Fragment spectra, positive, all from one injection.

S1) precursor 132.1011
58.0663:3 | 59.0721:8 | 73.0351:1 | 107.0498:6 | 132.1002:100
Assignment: Ion formula C6H14NO2+; adduct and structure open. Retention time: 22 s.
Structure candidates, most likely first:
  0.13 Alanine betaine, CC(C(=O)[O-])[N+](C)(C)C as [M+H]+
  0.07 (2-methoxy-2-oxoethyl)-trimethylazanium, COC(=O)C[N+](C)(C)C as [M]+
  0.80 not listed
Peaks:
  58.0663: C3H8N+ loss of C3H6O2
  132.1002: C6H14NO2+ precursor

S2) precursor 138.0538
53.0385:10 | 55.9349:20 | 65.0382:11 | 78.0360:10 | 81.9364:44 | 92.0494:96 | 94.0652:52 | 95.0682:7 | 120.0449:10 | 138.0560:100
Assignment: Ion formula C7H8NO2+; adduct and structure open. Retention time: 16 s.
Peaks:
  53.0385: C4H5+ loss of C3H3NO2
  65.0382: C5H5+ loss of C2H3NO2
  92.0494: C6H6N+ loss of CH2O2
  94.0652: C6H8N+ loss of CO2
  120.0449: C7H6NO+ loss of H2O
  138.0560: C7H8NO2+ precursor

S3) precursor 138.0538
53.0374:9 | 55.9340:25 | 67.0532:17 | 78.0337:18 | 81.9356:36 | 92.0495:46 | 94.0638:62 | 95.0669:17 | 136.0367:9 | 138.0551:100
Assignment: Ion formula C7H8NO2+; adduct and structure open. Retention time: 10 s.
Peaks:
  53.0374: C4H5+ loss of C3H3NO2
  67.0532: C5H7+ loss of C2HNO2
  78.0337: C5H4N+ loss of C2H4O2
  92.0495: C6H6N+ loss of CH2O2
  94.0638: C6H8N+ loss of CO2
  138.0551: C7H8NO2+ precursor

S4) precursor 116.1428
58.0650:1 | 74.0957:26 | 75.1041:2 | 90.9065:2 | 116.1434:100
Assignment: C7H18N+; most likely C7H17N as [M+H]+. No structure assigned. Retention time: 24 s.
Structure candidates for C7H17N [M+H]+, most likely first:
  0.34 Tuaminoheptane, CCCCCC(C)N
  0.10 Heptylamine, CCCCCCCN
  0.08 CCCN(CC)CC
  0.07 N-methyl-N-propan-2-ylpropan-1-amine, CCCN(C)C(C)C
  0.41 not listed
Peaks:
  58.0650: C3H8N+ loss of C4H10
  74.0957: C4H12N+ loss of C3H6
  116.1434: C7H18N+ precursor

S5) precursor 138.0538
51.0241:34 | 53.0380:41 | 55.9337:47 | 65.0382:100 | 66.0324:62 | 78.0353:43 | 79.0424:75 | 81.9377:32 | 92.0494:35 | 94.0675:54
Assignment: Ion formula C7H8NO2+; adduct and structure open. Retention time: 14 s.
Peaks:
  51.0241: C4H3+ loss of C3H5NO2
  53.0380: C4H5+ loss of C3H3NO2
  65.0382: C5H5+ loss of C2H3NO2
  66.0324: C4H4N+ loss of C3H4O2
  92.0494: C6H6N+ loss of CH2O2

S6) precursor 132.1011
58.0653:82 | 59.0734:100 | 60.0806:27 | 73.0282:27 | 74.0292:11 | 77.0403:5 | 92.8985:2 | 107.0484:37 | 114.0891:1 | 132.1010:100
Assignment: C6H14NO2+; most likely C6H13NO2 as [M+H]+. No structure assigned. Retention time: 10 s.
Structure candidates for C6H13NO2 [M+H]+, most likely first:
  0.56 Beta-alanine betaine, C[N+](C)(C)CCC(=O)[O-]
  0.44 not listed
Peaks:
  58.0653: C3H8N+ loss of C3H6O2
  60.0806: C3H10N+ loss of C3H4O2
  73.0282: C3H5O2+ loss of C3H9N
  132.1010: C6H14NO2+ precursor

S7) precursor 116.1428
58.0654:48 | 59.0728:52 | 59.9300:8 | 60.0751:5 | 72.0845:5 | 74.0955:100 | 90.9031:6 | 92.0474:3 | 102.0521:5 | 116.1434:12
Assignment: Ion formula C7H18N+; adduct and structure open. Retention time: 24 s.
Peaks:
  58.0654: C3H8N+ loss of C4H10
  74.0955: C4H12N+ loss of C3H6
  116.1434: C7H18N+ precursor

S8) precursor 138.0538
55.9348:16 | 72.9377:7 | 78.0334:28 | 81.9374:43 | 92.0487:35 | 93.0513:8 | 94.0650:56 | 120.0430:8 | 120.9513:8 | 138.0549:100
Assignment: Ion formula C7H8NO2+; adduct and structure open. Retention time: 6 s.
Peaks:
  78.0334: C5H4N+ loss of C2H4O2
  92.0487: C6H6N+ loss of CH2O2
  94.0650: C6H8N+ loss of CO2
  120.0430: C7H6NO+ loss of H2O
  138.0549: C7H8NO2+ precursor

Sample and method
Source: Antarctic bacteria
Instrument: Agilent QTOF
Preparation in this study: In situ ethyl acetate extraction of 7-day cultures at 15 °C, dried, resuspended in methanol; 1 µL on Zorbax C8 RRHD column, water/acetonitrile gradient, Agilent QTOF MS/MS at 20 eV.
Treatment: sodium nitroprusside (SNP)
Medium: ISP4
Dataset: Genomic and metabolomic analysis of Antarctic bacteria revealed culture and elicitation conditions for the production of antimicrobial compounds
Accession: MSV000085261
